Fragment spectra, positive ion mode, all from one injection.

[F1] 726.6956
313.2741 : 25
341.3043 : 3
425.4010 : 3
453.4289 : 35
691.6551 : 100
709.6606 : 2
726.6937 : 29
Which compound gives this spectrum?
Fragments are those of a diacylglycerol. Mass fits DG 16:0_26:0, C45H88O5, as [M+NH4]+. Branching and the place of the chain on the backbone are not determined. tR 10.0 min.
Fragment ions: 313.2741 = C19H37O3+ | 453.4289 = C29H57O3+ | 726.6937 = C45H92NO5+ precursor

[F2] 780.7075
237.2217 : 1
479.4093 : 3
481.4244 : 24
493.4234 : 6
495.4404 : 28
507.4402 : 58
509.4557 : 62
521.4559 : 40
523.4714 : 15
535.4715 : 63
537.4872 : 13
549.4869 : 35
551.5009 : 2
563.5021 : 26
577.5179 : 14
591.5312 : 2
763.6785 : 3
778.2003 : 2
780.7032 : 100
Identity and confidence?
Level 3: TG 45:1 | C48H90O6 | [M+NH4]+. Only the total of carbons and double bonds is known. tR 10.0 min.
Fragment ions: 479.4093 = C30H55O4+ | 481.4244 = C30H57O4+ | 493.4234 = C31H57O4+ | 495.4404 = C31H59O4+ | 507.4402 = C32H59O4+ | 509.4557 = C32H61O4+ | 521.4559 = C33H61O4+ | 523.4714 = C33H63O4+ | 535.4715 = C34H63O4+ | 537.4872 = C34H65O4+ | 549.4869 = C35H65O4+ | 563.5021 = C36H67O4+ | 577.5179 = C37H69O4+ | 763.6785 = C48H91O6+ (NH3 lost) | 780.7032 = C48H94NO6+ precursor

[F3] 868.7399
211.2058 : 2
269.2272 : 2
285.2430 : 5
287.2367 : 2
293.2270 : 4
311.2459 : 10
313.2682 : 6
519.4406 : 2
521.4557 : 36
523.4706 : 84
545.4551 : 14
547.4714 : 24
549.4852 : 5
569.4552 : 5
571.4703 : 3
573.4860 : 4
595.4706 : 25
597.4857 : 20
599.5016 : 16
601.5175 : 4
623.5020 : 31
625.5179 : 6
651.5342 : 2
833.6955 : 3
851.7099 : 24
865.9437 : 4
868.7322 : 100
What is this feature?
[M+NH4]+ of TG 52:6, C55H94O6 (rule-based lipid annotation). tR 10.0 min.
Fragment ions: 285.2430 = C17H33O3+ | 293.2270 = C22H29+ | 521.4557 = C33H61O4+ | 523.4706 = C33H63O4+ | 545.4551 = C35H61O4+ | 547.4714 = C35H63O4+ | 569.4552 = C37H61O4+ | 573.4860 = C37H65O4+ | 595.4706 = C39H63O4+ | 597.4857 = C39H65O4+ | 599.5016 = C39H67O4+ | 601.5175 = C39H69O4+ | 623.5020 = C41H67O4+ | 625.5179 = C41H69O4+ | 851.7099 = C55H95O6+ (NH3 lost) | 868.7322 = C55H98NO6+ precursor

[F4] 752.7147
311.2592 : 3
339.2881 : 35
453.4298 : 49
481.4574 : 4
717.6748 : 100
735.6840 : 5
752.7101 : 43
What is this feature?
[M+NH4]+ of DG 18:1_26:0, C47H90O5 (rule-based lipid annotation). tR 10.0 min.
Fragment ions: 339.2881 = C21H39O3+ | 453.4298 = C29H57O3+ | 717.6748 = C47H89O4+ (H2O + NH3 lost) | 735.6840 = C47H91O5+ (NH3 lost) | 752.7101 = C47H94NO5+ precursor

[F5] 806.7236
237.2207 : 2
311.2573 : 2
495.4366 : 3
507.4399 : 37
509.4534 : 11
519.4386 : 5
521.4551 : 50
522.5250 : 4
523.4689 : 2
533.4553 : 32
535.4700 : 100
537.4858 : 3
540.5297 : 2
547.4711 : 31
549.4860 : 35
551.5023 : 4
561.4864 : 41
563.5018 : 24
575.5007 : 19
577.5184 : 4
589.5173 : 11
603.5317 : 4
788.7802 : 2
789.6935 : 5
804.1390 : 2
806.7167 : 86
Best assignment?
[M+NH4]+ of TG 47:2, C50H92O6 (rule-based lipid annotation). Only the total of carbons and double bonds is known. tR 10.0 min.
Fragment ions: 507.4399 = C32H59O4+ | 521.4551 = C33H61O4+ | 522.5250 = C34H68NO2+ | 533.4553 = C34H61O4+ | 535.4700 = C34H63O4+ | 547.4711 = C35H63O4+ | 549.4860 = C35H65O4+ | 561.4864 = C36H65O4+ | 563.5018 = C36H67O4+ | 577.5184 = C37H69O4+ | 589.5173 = C38H69O4+ | 789.6935 = C50H93O6+ (NH3 lost) | 806.7167 = C50H96NO6+ precursor

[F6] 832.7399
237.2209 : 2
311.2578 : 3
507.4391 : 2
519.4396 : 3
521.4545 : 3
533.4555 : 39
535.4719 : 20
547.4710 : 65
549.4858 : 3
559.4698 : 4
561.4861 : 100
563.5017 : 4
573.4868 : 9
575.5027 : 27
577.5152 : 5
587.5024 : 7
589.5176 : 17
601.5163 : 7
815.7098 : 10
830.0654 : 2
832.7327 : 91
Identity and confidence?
[M+NH4]+ of TG 49:3, C52H94O6 (rule-based lipid annotation). tR 10.0 min.
Fragment ions: 533.4555 = C34H61O4+ | 535.4719 = C34H63O4+ | 547.4710 = C35H63O4+ | 559.4698 = C36H63O4+ | 561.4861 = C36H65O4+ | 563.5017 = C36H67O4+ | 573.4868 = C37H65O4+ | 575.5027 = C37H67O4+ | 587.5024 = C38H67O4+ | 589.5176 = C38H69O4+ | 815.7098 = C52H95O6+ (NH3 lost) | 832.7327 = C52H98NO6+ precursor

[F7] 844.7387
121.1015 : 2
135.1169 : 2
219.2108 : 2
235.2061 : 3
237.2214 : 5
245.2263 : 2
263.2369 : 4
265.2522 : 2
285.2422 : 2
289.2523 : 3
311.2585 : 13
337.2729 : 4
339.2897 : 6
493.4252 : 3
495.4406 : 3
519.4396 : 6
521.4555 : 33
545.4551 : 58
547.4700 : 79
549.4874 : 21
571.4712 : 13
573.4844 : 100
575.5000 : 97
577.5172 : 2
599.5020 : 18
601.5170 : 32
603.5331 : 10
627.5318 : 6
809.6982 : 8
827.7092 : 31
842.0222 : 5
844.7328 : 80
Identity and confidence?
[M+NH4]+ of TG 50:4, C53H94O6 (rule-based lipid annotation). Only the total of carbons and double bonds is known. tR 10.0 min.
Fragment ions: 237.2214 = C16H29O+ | 263.2369 = C18H31O+ | 311.2585 = C19H35O3+ | 339.2897 = C21H39O3+ | 519.4396 = C33H59O4+ | 521.4555 = C33H61O4+ | 545.4551 = C35H61O4+ | 547.4700 = C35H63O4+ | 549.4874 = C35H65O4+ | 571.4712 = C37H63O4+ | 599.5020 = C39H67O4+ | 601.5170 = C39H69O4+ | 603.5331 = C39H71O4+ | 827.7092 = C53H95O6+ (NH3 lost) | 844.7328 = C53H98NO6+ precursor

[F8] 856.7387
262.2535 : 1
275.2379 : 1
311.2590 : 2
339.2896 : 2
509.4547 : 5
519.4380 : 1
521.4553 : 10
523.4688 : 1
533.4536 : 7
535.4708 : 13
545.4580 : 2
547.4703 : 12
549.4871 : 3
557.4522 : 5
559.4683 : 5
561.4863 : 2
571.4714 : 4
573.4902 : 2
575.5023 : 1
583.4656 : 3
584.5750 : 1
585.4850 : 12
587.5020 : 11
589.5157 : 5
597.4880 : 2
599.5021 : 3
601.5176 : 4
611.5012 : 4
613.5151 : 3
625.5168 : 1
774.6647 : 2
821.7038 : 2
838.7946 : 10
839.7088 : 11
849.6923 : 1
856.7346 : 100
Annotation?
Level 3: TG 51:5 | C54H94O6 | [M+NH4]+. Sum composition; the individual chains are not resolved. tR 10.0 min.
Fragment ions: 262.2535 = C18H32N+ | 275.2379 = C19H31O+ | 311.2590 = C19H35O3+ | 339.2896 = C21H39O3+ | 509.4547 = C32H61O4+ | 521.4553 = C33H61O4+ | 535.4708 = C34H63O4+ | 545.4580 = C35H61O4+ | 547.4703 = C35H63O4+ | 549.4871 = C35H65O4+ | 561.4863 = C36H65O4+ | 571.4714 = C37H63O4+ | 573.4902 = C37H65O4+ | 575.5023 = C37H67O4+ | 587.5020 = C38H67O4+ | 597.4880 = C39H65O4+ | 599.5021 = C39H67O4+ | 601.5176 = C39H69O4+ | 611.5012 = C40H67O4+ | 625.5168 = C41H69O4+ | 774.6647 = C48H88NO6+ (C6H10 lost) | 821.7038 = C54H93O5+ (H2O + NH3 lost) | 856.7346 = C54H98NO6+ precursor

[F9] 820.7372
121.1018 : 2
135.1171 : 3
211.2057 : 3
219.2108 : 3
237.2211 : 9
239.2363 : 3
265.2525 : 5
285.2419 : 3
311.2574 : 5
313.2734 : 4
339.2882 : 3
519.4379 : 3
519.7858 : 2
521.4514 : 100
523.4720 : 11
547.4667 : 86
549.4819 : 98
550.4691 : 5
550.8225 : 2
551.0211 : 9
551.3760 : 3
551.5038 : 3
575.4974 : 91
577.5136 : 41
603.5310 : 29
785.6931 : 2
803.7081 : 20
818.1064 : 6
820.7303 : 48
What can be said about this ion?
[M+NH4]+ of TG 48:2, C51H94O6 (rule-based lipid annotation). Sum composition; the individual chains are not resolved. tR 10.1 min.
Fragment ions: 237.2211 = C16H29O+ | 265.2525 = C18H33O+ | 311.2574 = C19H35O3+ | 523.4720 = C33H63O4+

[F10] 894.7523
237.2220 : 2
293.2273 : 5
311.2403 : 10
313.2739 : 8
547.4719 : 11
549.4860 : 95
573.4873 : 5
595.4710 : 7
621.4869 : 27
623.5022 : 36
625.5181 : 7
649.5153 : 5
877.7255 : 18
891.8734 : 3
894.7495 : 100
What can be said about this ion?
[M+NH4]+ of TG 54:7, C57H96O6 (rule-based lipid annotation). Sum composition; the individual chains are not resolved. tR 10.1 min.
Fragment ions: 293.2273 = C22H29+ | 313.2739 = C19H37O3+ | 547.4719 = C35H63O4+ | 549.4860 = C35H65O4+ | 573.4873 = C37H65O4+ | 595.4710 = C39H63O4+ | 621.4869 = C41H65O4+ | 623.5022 = C41H67O4+ | 625.5181 = C41H69O4+ | 877.7255 = C57H97O6+ (NH3 lost) | 894.7495 = C57H100NO6+ precursor

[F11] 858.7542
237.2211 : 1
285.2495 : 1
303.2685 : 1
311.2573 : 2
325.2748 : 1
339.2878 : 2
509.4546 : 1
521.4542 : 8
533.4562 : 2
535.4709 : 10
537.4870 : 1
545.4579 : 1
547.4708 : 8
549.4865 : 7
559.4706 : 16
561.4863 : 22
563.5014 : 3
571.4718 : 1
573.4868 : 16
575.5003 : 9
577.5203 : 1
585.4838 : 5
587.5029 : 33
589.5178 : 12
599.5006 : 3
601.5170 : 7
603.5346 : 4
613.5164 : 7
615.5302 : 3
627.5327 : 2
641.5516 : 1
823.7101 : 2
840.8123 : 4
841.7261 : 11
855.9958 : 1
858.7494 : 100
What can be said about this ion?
triacylglycerol; TG 51:4; C54H96O6; [M+NH4]+. tR 10.2 min.
Fragment ions: 311.2573 = C19H35O3+ | 533.4562 = C34H61O4+ | 535.4709 = C34H63O4+ | 547.4708 = C35H63O4+ | 549.4865 = C35H65O4+ | 559.4706 = C36H63O4+ | 561.4863 = C36H65O4+ | 563.5014 = C36H67O4+ | 573.4868 = C37H65O4+ | 587.5029 = C38H67O4+ | 589.5178 = C38H69O4+ | 601.5170 = C39H69O4+ | 603.5346 = C39H71O4+ | 627.5327 = C41H71O4+ | 841.7261 = C54H97O6+ (NH3 lost) | 858.7494 = C54H100NO6+ precursor

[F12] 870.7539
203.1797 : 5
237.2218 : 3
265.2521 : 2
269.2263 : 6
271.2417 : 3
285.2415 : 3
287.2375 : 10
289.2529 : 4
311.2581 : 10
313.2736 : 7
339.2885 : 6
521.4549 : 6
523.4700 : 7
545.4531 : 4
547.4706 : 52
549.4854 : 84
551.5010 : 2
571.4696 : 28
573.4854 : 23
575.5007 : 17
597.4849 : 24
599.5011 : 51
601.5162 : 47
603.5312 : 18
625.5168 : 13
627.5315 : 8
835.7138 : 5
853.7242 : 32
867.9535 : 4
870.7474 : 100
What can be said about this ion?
Level 3: TG 52:5 | C55H96O6 | [M+NH4]+. Sum composition; the individual chains are not resolved. tR 10.2 min.
Fragment ions: 203.1797 = C15H23+ | 269.2263 = C20H29+ | 287.2375 = C20H31O+ | 289.2529 = C20H33O+ | 311.2581 = C19H35O3+ | 313.2736 = C19H37O3+ | 339.2885 = C21H39O3+ | 521.4549 = C33H61O4+ | 523.4700 = C33H63O4+ | 547.4706 = C35H63O4+ | 599.5011 = C39H67O4+ | 625.5168 = C41H69O4+ | 870.7474 = C55H100NO6+ precursor

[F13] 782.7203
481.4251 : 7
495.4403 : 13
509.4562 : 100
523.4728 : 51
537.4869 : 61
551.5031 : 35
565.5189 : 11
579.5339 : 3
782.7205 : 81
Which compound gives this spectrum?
Lipid: TG 45:0 (C48H92O6, [M+NH4]+). tR 10.2 min.
Fragment ions: 481.4251 = C30H57O4+ | 495.4403 = C31H59O4+ | 509.4562 = C32H61O4+ | 523.4728 = C33H63O4+ | 537.4869 = C34H65O4+ | 551.5031 = C35H67O4+ | 565.5189 = C36H69O4+ | 782.7205 = C48H96NO6+ precursor

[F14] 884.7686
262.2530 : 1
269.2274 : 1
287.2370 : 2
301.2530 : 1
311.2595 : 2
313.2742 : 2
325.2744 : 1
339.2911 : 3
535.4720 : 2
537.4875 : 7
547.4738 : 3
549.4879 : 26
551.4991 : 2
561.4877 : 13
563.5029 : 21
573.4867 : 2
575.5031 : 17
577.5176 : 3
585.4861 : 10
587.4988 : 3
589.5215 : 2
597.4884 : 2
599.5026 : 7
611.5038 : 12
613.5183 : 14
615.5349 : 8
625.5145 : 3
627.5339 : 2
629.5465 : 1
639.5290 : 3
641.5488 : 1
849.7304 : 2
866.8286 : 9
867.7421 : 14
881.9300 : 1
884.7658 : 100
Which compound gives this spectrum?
triacylglycerol; TG 53:5; C56H98O6; [M+NH4]+. tR 10.3 min.
Fragment ions: 262.2530 = C18H32N+ | 269.2274 = C20H29+ | 287.2370 = C20H31O+ | 301.2530 = C21H33O+ | 311.2595 = C19H35O3+ | 313.2742 = C19H37O3+ | 325.2744 = C20H37O3+ | 339.2911 = C21H39O3+ | 535.4720 = C34H63O4+ | 537.4875 = C34H65O4+ | 547.4738 = C35H63O4+ | 549.4879 = C35H65O4+ | 561.4877 = C36H65O4+ | 563.5029 = C36H67O4+ | 573.4867 = C37H65O4+ | 575.5031 = C37H67O4+ | 577.5176 = C37H69O4+ | 585.4861 = C38H65O4+ | 589.5215 = C38H69O4+ | 597.4884 = C39H65O4+ | 599.5026 = C39H67O4+ | 611.5038 = C40H67O4+ | 613.5183 = C40H69O4+ | 615.5349 = C40H71O4+ | 627.5339 = C41H71O4+ | 641.5488 = C42H73O4+ | 849.7304 = C56H97O5+ (H2O + NH3 lost) | 867.7421 = C56H99O6+ (NH3 lost) | 884.7658 = C56H102NO6+ precursor

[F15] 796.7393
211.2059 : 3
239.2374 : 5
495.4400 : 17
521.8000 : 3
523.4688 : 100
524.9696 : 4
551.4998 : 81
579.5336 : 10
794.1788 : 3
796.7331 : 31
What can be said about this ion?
Level 3: TG 46:0 | C49H94O6 | [M+NH4]+. Only the total of carbons and double bonds is known. tR 10.3 min.
Fragment ions: 239.2374 = C16H31O+ | 495.4400 = C31H59O4+ | 579.5336 = C37H71O4+ | 796.7331 = C49H98NO6+ precursor

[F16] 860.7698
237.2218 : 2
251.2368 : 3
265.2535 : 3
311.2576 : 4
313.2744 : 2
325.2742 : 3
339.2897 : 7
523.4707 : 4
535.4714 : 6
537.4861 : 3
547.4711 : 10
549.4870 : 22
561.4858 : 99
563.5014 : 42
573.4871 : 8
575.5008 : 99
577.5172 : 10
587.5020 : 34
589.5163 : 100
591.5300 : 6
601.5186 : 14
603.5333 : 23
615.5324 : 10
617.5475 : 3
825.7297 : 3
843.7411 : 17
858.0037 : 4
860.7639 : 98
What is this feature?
[M+NH4]+ of TG 51:3, C54H98O6 (rule-based lipid annotation). Sum composition; the individual chains are not resolved. tR 10.3 min.
Fragment ions: 339.2897 = C21H39O3+ | 535.4714 = C34H63O4+ | 547.4711 = C35H63O4+ | 549.4870 = C35H65O4+ | 561.4858 = C36H65O4+ | 563.5014 = C36H67O4+ | 573.4871 = C37H65O4+ | 577.5172 = C37H69O4+ | 587.5020 = C38H67O4+ | 601.5186 = C39H69O4+ | 603.5333 = C39H71O4+ | 615.5324 = C40H71O4+ | 843.7411 = C54H99O6+ (NH3 lost) | 860.7639 = C54H102NO6+ precursor

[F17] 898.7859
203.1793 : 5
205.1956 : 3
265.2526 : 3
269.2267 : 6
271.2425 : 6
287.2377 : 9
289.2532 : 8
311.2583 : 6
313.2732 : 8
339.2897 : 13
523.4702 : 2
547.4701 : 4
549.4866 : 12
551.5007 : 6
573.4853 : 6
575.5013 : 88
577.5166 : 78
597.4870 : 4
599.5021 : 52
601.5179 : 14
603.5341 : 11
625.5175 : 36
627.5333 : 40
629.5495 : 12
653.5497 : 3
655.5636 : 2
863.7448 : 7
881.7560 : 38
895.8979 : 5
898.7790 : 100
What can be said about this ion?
[M+NH4]+ of TG 54:5, C57H100O6 (rule-based lipid annotation). Sum composition; the individual chains are not resolved. tR 10.4 min.
Fragment ions: 203.1793 = C15H23+ | 269.2267 = C20H29+ | 271.2425 = C20H31+ | 287.2377 = C20H31O+ | 289.2532 = C20H33O+ | 311.2583 = C19H35O3+ | 313.2732 = C19H37O3+ | 339.2897 = C21H39O3+ | 547.4701 = C35H63O4+ | 549.4866 = C35H65O4+ | 575.5013 = C37H67O4+ | 597.4870 = C39H65O4+ | 599.5021 = C39H67O4+ | 601.5179 = C39H69O4+ | 603.5341 = C39H71O4+ | 625.5175 = C41H69O4+ | 627.5333 = C41H71O4+ | 629.5495 = C41H73O4+ | 881.7560 = C57H101O6+ (NH3 lost) | 898.7790 = C57H104NO6+ precursor

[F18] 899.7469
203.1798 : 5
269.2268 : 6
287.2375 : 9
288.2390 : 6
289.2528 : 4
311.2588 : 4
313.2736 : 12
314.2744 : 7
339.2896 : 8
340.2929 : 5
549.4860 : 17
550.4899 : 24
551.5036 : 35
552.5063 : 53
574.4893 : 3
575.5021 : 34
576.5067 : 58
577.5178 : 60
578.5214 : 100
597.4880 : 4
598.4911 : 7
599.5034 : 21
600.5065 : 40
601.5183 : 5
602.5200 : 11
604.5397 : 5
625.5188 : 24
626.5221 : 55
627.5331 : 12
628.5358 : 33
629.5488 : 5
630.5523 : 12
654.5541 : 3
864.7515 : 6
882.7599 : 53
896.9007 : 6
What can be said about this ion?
No annotation. tR 10.4 min.

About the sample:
Species: Homo sapiens
Sample: method: positive mode QTOF; strain: Huh-7; material: cultured liver cells
Study: Metabolomics Workbench ST000665 - GNPS - Nonalcoholic fatty liver disease (NAFLD) Studies
Repository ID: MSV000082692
